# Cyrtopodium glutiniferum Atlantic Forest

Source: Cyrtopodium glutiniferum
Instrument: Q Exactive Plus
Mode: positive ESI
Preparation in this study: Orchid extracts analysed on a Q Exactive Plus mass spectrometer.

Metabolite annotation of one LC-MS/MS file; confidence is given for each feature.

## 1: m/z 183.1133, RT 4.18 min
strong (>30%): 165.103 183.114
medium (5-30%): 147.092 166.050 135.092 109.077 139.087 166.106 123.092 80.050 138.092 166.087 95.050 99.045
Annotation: Ion C9H15N2O2+, likely [M+H]+ of C9H14N2O2; structure open. (p = 0.82).
Peak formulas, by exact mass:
183.114: precursor
166.087: C9H12NO2+ (NH3 lost)
165.103: C9H13N2O+ (H2O lost)
147.092: C9H11N2+ (2 H2O lost)
139.087: C7H11N2O+ (C2H4O lost)
138.092: C8H12NO+ (CH3NO lost)
135.092: C8H11N2+ (CH4O2 lost)
123.092: C7H11N2+ (C2H4O2 lost)
109.077: C6H9N2+ (C3H6O2 lost)
99.045: C5H7O2+ (C4H8N2 lost)
95.050: C6H7O+ (C3H8N2O lost)
80.050: C5H6N+

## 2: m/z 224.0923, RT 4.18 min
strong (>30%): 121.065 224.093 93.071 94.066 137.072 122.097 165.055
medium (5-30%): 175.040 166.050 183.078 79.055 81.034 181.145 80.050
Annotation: Composition C11H14NO4+; not identified further. (p = 1.00).
Peak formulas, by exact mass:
224.093: precursor
175.040: C10H7O3+ (CH7NO lost)
166.050: C8H8NO3+ (C3H6O lost)
165.055: C9H9O3+ (C2H5NO lost)
122.097: C8H12N+
121.065: C8H9O+
94.066: C6H8N+
93.071: C7H9+
81.034: C5H5O+
80.050: C5H6N+
79.055: C6H7+

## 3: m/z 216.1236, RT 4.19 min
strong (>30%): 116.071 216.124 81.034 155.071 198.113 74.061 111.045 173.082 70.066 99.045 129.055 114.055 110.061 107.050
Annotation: Ion C10H18NO4+, likely [M+H]+ of C10H17NO4; structure open. (p = 0.85).
Peak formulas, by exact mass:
216.124: precursor
198.113: C10H16NO3+ (H2O lost)
173.082: C8H13O4+ (C2H5N lost)
155.071: C8H11O3+ (C2H7NO lost)
129.055: C6H9O3+ (C4H9NO lost)
116.071: C5H10NO2+
114.055: C5H8NO2+
111.045: C6H7O2+
110.061: C6H8NO+
107.050: C7H7O+
99.045: C5H7O2+
81.034: C5H5O+
74.061: C3H8NO+
70.066: C4H8N+

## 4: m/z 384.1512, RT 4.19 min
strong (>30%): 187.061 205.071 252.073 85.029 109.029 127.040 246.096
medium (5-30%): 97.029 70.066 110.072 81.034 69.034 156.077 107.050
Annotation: Composition C14H26NO11+; not identified further. (p = 0.97).
Peak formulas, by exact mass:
252.073: C8H14NO8+
205.071: C8H13O6+
187.061: C8H11O5+
127.040: C6H7O3+
109.029: C6H5O2+
107.050: C7H7O+
97.029: C5H5O2+
85.029: C4H5O2+
81.034: C5H5O+
69.034: C4H5O+

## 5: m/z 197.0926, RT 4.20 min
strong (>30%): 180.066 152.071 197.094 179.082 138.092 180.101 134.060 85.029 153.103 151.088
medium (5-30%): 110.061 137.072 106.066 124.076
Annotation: C9H13N2O3+ fits the precursor and fragments; [M+H]+ of C9H12N2O3. Structure not assigned.
Peak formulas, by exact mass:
197.094: precursor
180.066: C9H10NO3+ (NH3 lost)
179.082: C9H11N2O2+ (H2O lost)
153.103: C8H13N2O+ (CO2 lost)
152.071: C8H10NO2+ (CH3NO lost)
151.088: C8H11N2O+ (CH2O2 lost)
138.092: C8H12NO+ (CHNO2 lost)
137.072: C7H9N2O+ (C2H4O2 lost)
134.060: C8H8NO+ (CH5NO2 lost)
124.076: C7H10NO+ (C2H3NO2 lost)
110.061: C6H8NO+ (C3H5NO2 lost)
106.066: C7H8N+ (C2H5NO3 lost)
85.029: C4H5O2+

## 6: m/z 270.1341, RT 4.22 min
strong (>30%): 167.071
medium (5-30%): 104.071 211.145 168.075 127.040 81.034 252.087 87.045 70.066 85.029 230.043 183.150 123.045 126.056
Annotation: Ion C13H20NO5+, likely [M+H]+ of C13H19NO5; structure open. (p = 0.98).
Peak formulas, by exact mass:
167.071: C9H11O3+
127.040: C6H7O3+
126.056: C6H8NO2+
123.045: C7H7O2+
104.071: C4H10NO2+
87.045: C4H7O2+
85.029: C4H5O2+
81.034: C5H5O+
70.066: C4H8N+

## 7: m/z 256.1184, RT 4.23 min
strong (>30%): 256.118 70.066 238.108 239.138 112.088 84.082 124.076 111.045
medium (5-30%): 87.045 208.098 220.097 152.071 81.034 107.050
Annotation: Composition C12H18NO5+; not identified further. (p = 0.98).
Peak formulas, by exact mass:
256.118: precursor
238.108: C12H16NO4+ (H2O lost)
220.097: C12H14NO3+ (2 H2O lost)
208.098: C11H14NO3+ (CH4O2 lost)
152.071: C8H10NO2+
124.076: C7H10NO+
111.045: C6H7O2+
107.050: C7H7O+
87.045: C4H7O2+
84.082: C5H10N+
81.034: C5H5O+
70.066: C4H8N+

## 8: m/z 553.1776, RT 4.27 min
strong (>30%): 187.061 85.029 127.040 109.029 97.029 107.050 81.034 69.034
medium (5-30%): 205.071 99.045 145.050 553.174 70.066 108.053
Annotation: Composition C22H33O16+; not identified further. (p = 0.97).
Peak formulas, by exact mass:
553.174: precursor
205.071: C8H13O6+
187.061: C8H11O5+
145.050: C6H9O4+
127.040: C6H7O3+
109.029: C6H5O2+
107.050: C7H7O+
99.045: C5H7O2+
97.029: C5H5O2+
85.029: C4H5O2+
81.034: C5H5O+
69.034: C4H5O+

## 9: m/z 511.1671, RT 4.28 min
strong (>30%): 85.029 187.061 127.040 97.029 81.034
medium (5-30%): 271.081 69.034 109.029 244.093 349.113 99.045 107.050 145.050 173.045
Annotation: Composition C20H31O15+; not identified further. (p = 0.93).
Peak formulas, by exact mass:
187.061: C8H11O5+
173.045: C7H9O5+
145.050: C6H9O4+
127.040: C6H7O3+
109.029: C6H5O2+
107.050: C7H7O+
99.045: C5H7O2+
97.029: C5H5O2+
85.029: C4H5O2+
81.034: C5H5O+
69.034: C4H5O+

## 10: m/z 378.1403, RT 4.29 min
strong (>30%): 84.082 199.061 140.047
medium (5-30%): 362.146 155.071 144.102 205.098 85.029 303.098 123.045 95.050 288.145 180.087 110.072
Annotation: Composition C15H24NO10+; not identified further. Likely class: Tannins. (p = 1.00).
Peak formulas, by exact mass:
288.145: C13H22NO6+ (C2H2O4 lost)
199.061: C9H11O5+
180.087: C6H14NO5+
155.071: C8H11O3+
140.047: C7H8O3+•
123.045: C7H7O2+
95.050: C6H7O+
85.029: C4H5O2+

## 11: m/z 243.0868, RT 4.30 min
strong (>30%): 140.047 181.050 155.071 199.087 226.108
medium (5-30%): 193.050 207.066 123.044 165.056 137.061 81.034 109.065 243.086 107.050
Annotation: Best formula C11H14O6 as [M+H]+; not identified further.
Peak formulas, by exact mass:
243.086: precursor
207.066: C11H11O4+ (2 H2O lost)
193.050: C10H9O4+ (CH6O2 lost)
181.050: C9H9O4+ (C2H6O2 lost)
165.056: C9H9O3+ (C2H6O3 lost)
155.071: C8H11O3+ (C3H4O3 lost)
140.047: C7H8O3+•
137.061: C8H9O2+
123.044: C7H7O2+
109.065: C7H9O+
107.050: C7H7O+
81.034: C5H5O+

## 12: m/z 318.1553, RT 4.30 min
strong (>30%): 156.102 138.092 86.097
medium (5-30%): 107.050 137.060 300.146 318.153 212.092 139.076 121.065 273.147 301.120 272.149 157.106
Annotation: Ion C14H24NO7+, likely [M+H]+ of C14H23NO7; structure open. (p = 0.91).
Peak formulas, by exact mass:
318.153: precursor
300.146: C14H22NO6+ (H2O lost)
212.092: C10H14NO4+
156.102: C8H14NO2+
139.076: C8H11O2+
138.092: C8H12NO+
137.060: C8H9O2+
121.065: C8H9O+
107.050: C7H7O+
86.097: C5H12N+

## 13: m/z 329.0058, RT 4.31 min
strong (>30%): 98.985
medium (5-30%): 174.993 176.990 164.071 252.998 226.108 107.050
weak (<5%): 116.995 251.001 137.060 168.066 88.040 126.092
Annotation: Not annotated.

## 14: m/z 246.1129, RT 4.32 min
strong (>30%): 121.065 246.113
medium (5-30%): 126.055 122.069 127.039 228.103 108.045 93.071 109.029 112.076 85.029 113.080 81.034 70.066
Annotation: Composition C14H16NO3+; not identified further. (p = 1.00).
Peak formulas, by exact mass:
246.113: precursor
228.103: C14H14NO2+ (H2O lost)
127.039: C6H7O3+
126.055: C6H8NO2+
121.065: C8H9O+
112.076: C6H10NO+
109.029: C6H5O2+
108.045: C6H6NO+
93.071: C7H9+
85.029: C4H5O2+
81.034: C5H5O+
70.066: C4H8N+

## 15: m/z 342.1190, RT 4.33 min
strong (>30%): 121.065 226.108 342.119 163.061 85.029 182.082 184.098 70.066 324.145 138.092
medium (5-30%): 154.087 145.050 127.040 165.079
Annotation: Ion C15H20NO8+, likely [M+H]+ of C15H19NO8; structure open. (p = 0.75).
Peak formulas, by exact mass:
342.119: precursor
226.108: C11H16NO4+
184.098: C9H14NO3+
182.082: C9H12NO3+
165.079: C9H11NO2+•
163.061: C6H11O5+
154.087: C8H12NO2+
145.050: C6H9O4+
138.092: C8H12NO+
127.040: C6H7O3+
121.065: C8H9O+
85.029: C4H5O2+
70.066: C4H8N+

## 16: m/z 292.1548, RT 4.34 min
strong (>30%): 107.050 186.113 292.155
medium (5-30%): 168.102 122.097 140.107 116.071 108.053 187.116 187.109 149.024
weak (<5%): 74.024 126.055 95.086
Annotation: Composition C16H22NO4+; not identified further. Likely class: Carboxylic acids and derivatives. (p = 0.99).
Peak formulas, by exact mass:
292.155: precursor
186.113: C9H16NO3+
168.102: C9H14NO2+
149.024: C8H5O3+
140.107: C8H14NO+
122.097: C8H12N+
116.071: C5H10NO2+
107.050: C7H7O+
74.024: C2H4NO2+

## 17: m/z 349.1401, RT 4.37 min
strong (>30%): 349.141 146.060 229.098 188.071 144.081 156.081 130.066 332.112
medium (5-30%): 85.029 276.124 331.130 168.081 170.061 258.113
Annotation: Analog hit: 1-beta-D-Glucopyranosyl-L-tryptophan | NC(Cc1cn(C2OC(CO)C(O)C(O)C2O)c2ccccc12)C(=O)O | [M+H]+ | delta -18.0106 | -H2O. Ion formula C17H21N2O6+. The scaffold is a hypothesis.
Peak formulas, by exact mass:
349.141: precursor
276.124: C15H18NO4+ (C2H3NO2 lost)
258.113: C15H16NO3+ (C2H5NO3 lost)
229.098: C13H13N2O2+
188.071: C11H10NO2+
170.061: C11H8NO+
168.081: C12H10N+
156.081: C11H10N+
146.060: C9H8NO+
144.081: C10H10N+
130.066: C9H8N+
85.029: C4H5O2+

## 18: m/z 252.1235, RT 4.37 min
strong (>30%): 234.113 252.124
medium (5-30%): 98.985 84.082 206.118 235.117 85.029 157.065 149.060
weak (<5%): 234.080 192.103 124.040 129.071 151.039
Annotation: Ion C13H18NO4+, likely [M+H]+ of C13H17NO4; structure open. (p = 0.84).
Peak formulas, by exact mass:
252.124: precursor
234.113: C13H16NO3+ (H2O lost)
206.118: C12H16NO2+ (CH2O2 lost)
192.103: C11H14NO2+ (C2H4O2 lost)
157.065: C11H9O+ (C2H9NO3 lost)
151.039: C8H7O3+
149.060: C9H9O2+
129.071: C10H9+
124.040: C6H6NO2+
85.029: C4H5O2+
84.082: C5H10N+

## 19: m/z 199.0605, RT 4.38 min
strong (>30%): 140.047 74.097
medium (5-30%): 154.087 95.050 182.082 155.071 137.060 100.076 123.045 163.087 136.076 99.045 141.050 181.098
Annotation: Ion C9H11O5+, likely [M+H]+ of C9H10O5; structure open. Likely class: Benzene and substituted derivatives. (p = 0.98).
Structure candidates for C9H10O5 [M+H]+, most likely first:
Syringic acid, COc1cc(C(=O)O)cc(OC)c1O, p=0.14
3-Hydroxy-4,5-dimethoxybenzoic acid, COc1cc(C(=O)O)cc(O)c1OC, p=0.08
none of these, p=0.78
Peak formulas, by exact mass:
155.071: C8H11O3+ (CO2 lost)
140.047: C7H8O3+•
137.060: C8H9O2+ (CH2O3 lost)
123.045: C7H7O2+ (C2H4O3 lost)
99.045: C5H7O2+
95.050: C6H7O+

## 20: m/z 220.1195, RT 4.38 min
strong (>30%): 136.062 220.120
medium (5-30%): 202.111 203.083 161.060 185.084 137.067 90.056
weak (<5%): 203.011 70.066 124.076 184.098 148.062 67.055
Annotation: Zeatin, CC(=CCNc1nc[nH]c2ncnc1-2)CO or a close isomer (C10H13N5O, [M+H]+). (p = 0.98).
Structure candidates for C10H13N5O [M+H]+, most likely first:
Zeatin, CC(=CCNc1nc[nH]c2ncnc1-2)CO, p=0.12
none of these, p=0.88
Peak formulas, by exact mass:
220.120: precursor
185.084: C10H9N4+ (H2O + NH3 lost)
136.062: C5H6N5+ (C5H8O lost)
70.066: C4H8N+
